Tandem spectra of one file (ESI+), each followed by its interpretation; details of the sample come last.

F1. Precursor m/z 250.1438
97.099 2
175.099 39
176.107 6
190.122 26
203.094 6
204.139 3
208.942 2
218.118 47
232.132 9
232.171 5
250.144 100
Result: Composition C14H20NO3+; not identified further. Estimated probability 1.00. Retention time: 3.8 min.
Assigned peaks: 250.144 = precursor; 232.132 = C14H18NO2+ (H2O lost); 218.118 = C13H16NO2+ (CH4O lost); 204.139 = C13H18NO+ (CH2O2 lost); 203.094 = C12H13NO2+•; 190.122 = C12H16NO+ (C2H4O2 lost); 176.107 = C11H14NO+ (C3H6O2 lost); 175.099 = C11H13NO+•

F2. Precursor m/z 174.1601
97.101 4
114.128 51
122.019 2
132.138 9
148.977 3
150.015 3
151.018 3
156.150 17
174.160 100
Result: Ion C8H20N3O+, likely [M+H]+ of C8H19N3O; structure open. Estimated probability 0.99. Retention time: 3.9 min.
Structure candidates for C8H19N3O [M+H]+, most likely first: 2-(6-hydroxyheptyl)guanidine, CC(O)CCCCCN=C(N)N: 0.09; 2-(3-hydroxyheptyl)guanidine, CCCCC(O)CCN=C(N)N: 0.08; other: 0.83
Assigned peaks: 174.160 = precursor; 156.150 = C8H18N3+ (H2O lost); 132.138 = C7H18NO+ (CH2N2 lost); 114.128 = C7H16N+ (CH4N2O lost); 97.101 = C7H13+ (CH7N3O lost)

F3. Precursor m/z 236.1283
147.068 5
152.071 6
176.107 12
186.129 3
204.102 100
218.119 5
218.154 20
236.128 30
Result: Ion C13H18NO3+, likely [M+H]+ of C13H17NO3; structure open. Estimated probability 0.87. Retention time: 3.9 min.
Assigned peaks: 236.128 = precursor; 204.102 = C12H14NO2+ (CH4O lost); 176.107 = C11H14NO+ (C2H4O2 lost); 152.071 = C8H10NO2+ (C5H8O lost)

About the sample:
Source given for the study: environmental samples
Instrument: Q Exactive
Setting: oxycline
Material: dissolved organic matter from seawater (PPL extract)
Extract: solid phase extraction (PPL), methanol
Method: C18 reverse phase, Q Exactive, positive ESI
Project: Lab ETNP 2017 and 2018
